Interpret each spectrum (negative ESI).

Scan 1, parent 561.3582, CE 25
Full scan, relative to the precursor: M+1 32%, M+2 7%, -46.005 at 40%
130.032 (69)
146.081 (110)
217.119 (47) [C9H17N2O4-]
226.959 (47)
255.233 (105) [C16H31O2-]
259.111 (51) [C11H19N2O3S-]
277.122 (999)
301.233 (50)
314.254 (40)
Assignment: The ion is C28H53N2O7S-. Confidence 0.91. It comes off at 214 s.

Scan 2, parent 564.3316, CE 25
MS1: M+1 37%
101.023 (50)
279.233 (999) [C18H31O2-]
283.265 (65)
428.317 (126)
480.309 (55) [C23H47NO7P- (loss of C4H4O2)]
504.309 (579) [C25H47NO7P- (loss of C2H4O2)]
Assignment: Fragments are those of a lysophosphatidylcholine. Mass fits LPC 18:2, C26H50NO7P, as [M+HCOO]-. It comes off at 213 s.

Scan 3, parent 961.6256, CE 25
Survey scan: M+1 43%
196.037 (68) [C5H11NO5P-]
283.264 (806) [C18H35O2-]
480.310 (999) [C23H47NO7P-]
Assignment: The ion is C46H95N2O14P2-. Likely class: Glycerophospholipids. Confidence 0.91. It comes off at 196 s.

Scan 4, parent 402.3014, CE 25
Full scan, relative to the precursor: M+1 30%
147.044 (60) [C9H7O2-]
164.071 (359) [C9H10NO2-]
254.249 (64) [C16H32NO-]
266.249 (24) [C17H32NO-]
402.301 (999) [precursor]
Assignment: Phe-C16:0, CCCCCCCCCCCCCCCC(=O)NC(Cc1ccccc1)C(=O)O or a close isomer (C25H41NO3, [M-H]-). Likely class: Carboxylic acids and derivatives. Confidence 0.95. It comes off at 198 s.
Chance of each structure for C25H41NO3 [M-H]-: 95% Phe-C16:0, CCCCCCCCCCCCCCCC(=O)NC(Cc1ccccc1)C(=O)O; 5% other

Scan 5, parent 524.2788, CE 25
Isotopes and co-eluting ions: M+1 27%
152.995 (152)
214.048 (114) [C5H13NO6P-]
229.195 (82)
283.242 (404)
301.207 (97)
301.243 (51)
327.233 (999) [C22H31O2-]
437.266 (160)
466.305 (297)
524.272 (414) [precursor]
Assignment: Level 3: LPE 22:6 | C27H44NO7P | [M-H]-. It comes off at 224 s.

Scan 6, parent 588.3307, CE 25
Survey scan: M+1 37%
196.038 (125) [C5H11NO5P-]
224.067 (54)
230.111 (52)
259.241 (57)
303.233 (999) [C20H31O2-]
351.878 (53)
428.317 (51) [C27H42NO3-]
452.277 (74) [C21H43NO7P-]
528.309 (432) [C27H47NO7P- (loss of C2H4O2)]
544.245 (55)
Assignment: Fragments are those of a lysophosphatidylcholine. Mass fits LPC 20:4, C28H50NO7P, as [M+HCOO]-. It comes off at 200 s.

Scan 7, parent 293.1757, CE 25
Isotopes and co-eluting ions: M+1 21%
193.159 (82) [C13H21O-]
220.146 (155) [C14H20O2-•]
221.154 (698) [C14H21O2- (loss of C3H4O2)]
236.105 (999) [C13H16O4-•]
249.185 (41) [C16H25O2- (loss of CO2)]
293.177 (474) [precursor]
Assignment: The ion is C17H25O4-. Confidence 1.00. It comes off at 214 s.

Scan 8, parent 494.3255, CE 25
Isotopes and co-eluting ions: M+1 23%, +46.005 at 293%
196.037 (82) [C5H11NO5P-]
297.280 (999) [C19H37O2-]
494.325 (478) [precursor]
Assignment: [M-H]- of LPE 19:0, C24H50NO7P (rule-based lipid annotation). The spectrum gives chain length, not branching or attachment site. It comes off at 223 s.

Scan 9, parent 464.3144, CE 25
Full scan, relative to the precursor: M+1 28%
78.958 (30)
96.959 (9)
116.075 (9)
140.011 (55) [C2H7NO4P-]
196.037 (162) [C5H11NO5P-]
267.269 (49) [C18H35O-]
403.263 (27)
464.314 (999) [precursor]
Assignment: The ion is C23H47NO6P-. Likely class: Glycerophospholipids. Confidence 1.00. It comes off at 208 s.

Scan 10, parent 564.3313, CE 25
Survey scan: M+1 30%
101.023 (44)
110.920 (49)
196.036 (48)
279.233 (999) [C18H31O2-]
301.228 (82)
359.960 (54)
428.318 (115)
504.310 (542) [C25H47NO7P- (loss of C2H4O2)]
Assignment: lysophosphatidylcholine; LPC 18:2; C26H50NO7P; [M+HCOO]-. It comes off at 221 s.

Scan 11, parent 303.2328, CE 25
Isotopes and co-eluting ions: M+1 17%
83.049 (9)
205.196 (29) [C15H25- (loss of C5H6O2)]
231.211 (7) [C17H27- (loss of C3H4O2)]
259.242 (101) [C19H31- (loss of CO2)]
285.223 (11) [C20H29O- (loss of H2O)]
303.233 (999) [precursor]
Assignment: The ion is C20H31O2-. Confidence 1.00. It comes off at 222 s.

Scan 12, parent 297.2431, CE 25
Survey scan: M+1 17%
251.238 (26) [C17H31O- (loss of CH2O2)]
253.216 (37) [C16H29O2- (loss of C2H4O)]
253.250 (26)
279.195 (28)
297.243 (999) [precursor]
Assignment: The ion is C18H33O3-. Possibly formed in the source. Confidence 0.92. It comes off at 219 s.

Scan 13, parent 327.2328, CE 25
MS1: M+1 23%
75.008 (43)
146.938 (42)
174.955 (53)
177.164 (39) [C13H21-]
191.945 (32)
229.196 (130) [C17H25- (loss of C5H6O2)]
249.185 (36) [C16H25O2- (loss of C6H6)]
255.233 (45)
283.243 (622) [C21H31- (loss of CO2)]
327.233 (999) [precursor]
Assignment: The ion is C22H31O2-. Likely class: Fatty Acyls. Possibly formed in the source. Confidence 1.00. It comes off at 222 s.

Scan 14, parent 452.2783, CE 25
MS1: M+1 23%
196.037 (96) [C5H11NO5P-]
255.233 (999) [C16H31O2-]
452.274 (346) [precursor]
Assignment: lysophosphatidylethanolamine; LPE 16:0; C21H44NO7P; [M-H]-. It comes off at 205 s.

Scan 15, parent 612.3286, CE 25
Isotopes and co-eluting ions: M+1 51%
152.995 (113) [C3H6O5P-]
168.044 (97) [C4H11NO4P-]
227.078 (123)
268.059 (124) [C8H15NO7P-]
283.268 (711)
301.231 (173)
327.233 (797) [C22H31O2-]
480.307 (999)
522.318 (132)
552.311 (632)
Assignment: Level 3: LPC 22:6 | C30H50NO7P | [M+HCOO]-. It comes off at 201 s.

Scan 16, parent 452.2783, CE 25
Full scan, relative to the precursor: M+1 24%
196.037 (102) [C5H11NO5P-]
255.233 (999) [C16H31O2-]
452.277 (412) [precursor]
Assignment: Lipid: LPE 16:0 (C21H44NO7P, [M-H]-). It comes off at 219 s.

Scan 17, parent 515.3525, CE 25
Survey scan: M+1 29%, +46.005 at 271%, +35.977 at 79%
128.071 (138) [C6H10NO2-]
130.032 (262) [C5H8NOS-]
146.081 (140) [C6H12NO3-]
174.955 (139)
217.119 (105) [C9H17N2O4-]
242.943 (72)
255.233 (752) [C16H31O2-]
259.112 (248) [C11H19N2O3S-]
277.123 (999)
301.224 (55)
Assignment: The ion is C27H51N2O5S-. Confidence 0.92. It comes off at 215 s.

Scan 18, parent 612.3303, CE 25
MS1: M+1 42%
144.888 (85)
211.034 (69)
229.196 (87) [C17H25-]
283.242 (239) [C21H31-]
327.232 (999) [C22H31O2-]
442.745 (76)
480.307 (256)
511.789 (70)
552.310 (691) [C29H47NO7P- (loss of C2H4O2)]
Assignment: lysophosphatidylcholine; LPC 22:6; C30H50NO7P; [M+HCOO]-. It comes off at 209 s.

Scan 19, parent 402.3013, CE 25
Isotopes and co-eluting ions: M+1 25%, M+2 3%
147.044 (58) [C9H7O2-]
164.071 (360) [C9H10NO2-]
254.249 (60) [C16H32NO-]
266.249 (23) [C17H32NO-]
402.301 (999) [precursor]
Assignment: The ion is C25H40NO3-. Likely class: Carboxylic acids and derivatives. Confidence 1.00. It comes off at 212 s.

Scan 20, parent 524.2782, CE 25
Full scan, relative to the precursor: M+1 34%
152.995 (130) [C3H6O5P-]
196.038 (53) [C5H11NO5P-]
214.048 (115) [C5H13NO6P-]
227.197 (71)
229.196 (88) [C17H25-]
283.243 (443) [C21H31-]
327.233 (999) [C22H31O2-]
437.267 (114)
524.277 (304) [precursor]
Assignment: lysophosphatidylethanolamine; LPE 22:6; C27H44NO7P; [M-H]-. It comes off at 209 s.

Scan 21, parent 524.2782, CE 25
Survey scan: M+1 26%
152.995 (156) [C3H6O5P-]
174.955 (72)
196.037 (93) [C5H11NO5P-]
214.048 (106) [C5H13NO6P-]
229.197 (49) [C17H25-]
283.243 (459) [C21H31-]
301.214 (47)
327.232 (999) [C22H31O2-]
437.266 (137)
524.275 (297) [precursor]
Assignment: lysophosphatidylethanolamine; LPE 22:6; C27H44NO7P; [M-H]-. It comes off at 217 s.

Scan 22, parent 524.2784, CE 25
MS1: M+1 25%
152.995 (106)
196.037 (64) [C5H11NO5P-]
214.048 (88) [C5H13NO6P-]
229.196 (57) [C17H25-]
283.243 (420) [C21H31-]
327.233 (999) [C22H31O2-]
437.268 (111)
524.277 (270) [precursor]
Assignment: Level 3: LPE 22:6 | C27H44NO7P | [M-H]-. It comes off at 203 s.

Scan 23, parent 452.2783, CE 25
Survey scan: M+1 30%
196.037 (74) [C5H11NO5P-]
255.233 (999) [C16H31O2-]
452.276 (349) [precursor]
Assignment: Lipid: LPE 16:0 (C21H44NO7P, [M-H]-). It comes off at 226 s.

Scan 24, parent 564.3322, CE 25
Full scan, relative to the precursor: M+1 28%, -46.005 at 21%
101.023 (93)
124.006 (57)
279.233 (999) [C18H31O2-]
283.264 (123) [C18H35O2-]
480.309 (60) [C23H47NO7P- (loss of C4H4O2)]
496.331 (45)
504.309 (536) [C25H47NO7P- (loss of C2H4O2)]
Assignment: LPC 18:2, C26H50NO7P, [M+HCOO]-; lysophosphatidylcholine by its class-specific fragments. It comes off at 204 s.

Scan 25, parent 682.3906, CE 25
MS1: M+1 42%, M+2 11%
99.925 (133)
115.920 (180)
116.927 (202)
301.225 (141)
379.158 (999)
403.157 (504) [C23H20FN4O2-]
417.138 (69) [C20H19F2N4O4-]
473.826 (63)
Assignment: Best formula C36H51F2N7O4 as [M-H]-; not identified further. It comes off at 211 s.

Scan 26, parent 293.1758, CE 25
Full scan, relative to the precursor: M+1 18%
193.159 (66) [C13H21O-]
220.146 (170) [C14H20O2-•]
221.154 (719) [C14H21O2- (loss of C3H4O2)]
236.105 (999) [C13H16O4-•]
293.177 (431) [precursor]
Assignment: The ion is C17H25O4-. Confidence 1.00. It comes off at 222 s.

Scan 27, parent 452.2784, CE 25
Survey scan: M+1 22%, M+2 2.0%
196.037 (88) [C5H11NO5P-]
255.233 (999) [C16H31O2-]
452.276 (363) [precursor]
Assignment: Fragments are those of a lysophosphatidylethanolamine. Mass fits LPE 16:0, C21H44NO7P, as [M-H]-. It comes off at 212 s.

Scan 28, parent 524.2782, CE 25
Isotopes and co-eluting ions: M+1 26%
152.995 (124) [C3H6O5P-]
196.037 (87) [C5H11NO5P-]
214.048 (105) [C5H13NO6P-]
229.195 (78) [C17H25-]
283.243 (408) [C21H31-]
327.233 (999) [C22H31O2-]
437.268 (120)
524.278 (283) [precursor]
Assignment: [M-H]- of LPE 22:6, C27H44NO7P (rule-based lipid annotation). It comes off at 195 s.

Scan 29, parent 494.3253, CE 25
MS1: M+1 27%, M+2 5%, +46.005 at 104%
196.037 (91) [C5H11NO5P-]
297.280 (999) [C19H37O2-]
494.320 (441) [precursor]
Assignment: Lipid: LPE 19:0 (C24H50NO7P, [M-H]-). It comes off at 193 s.

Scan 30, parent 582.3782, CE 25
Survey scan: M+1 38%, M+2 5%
224.069 (70) [C7H15NO5P-]
297.280 (822) [C19H37O2-]
522.356 (999) [C26H53NO7P- (loss of C2H4O2)]
Assignment: lysophosphatidylcholine; LPC 19:0; C27H56NO7P; [M+HCOO]-. It comes off at 192 s.

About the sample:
MS platform: Thermo Q Exactive Plus Orbitrap
Method: negative mode, reversed phase C18
Run type: pooled QC
Sample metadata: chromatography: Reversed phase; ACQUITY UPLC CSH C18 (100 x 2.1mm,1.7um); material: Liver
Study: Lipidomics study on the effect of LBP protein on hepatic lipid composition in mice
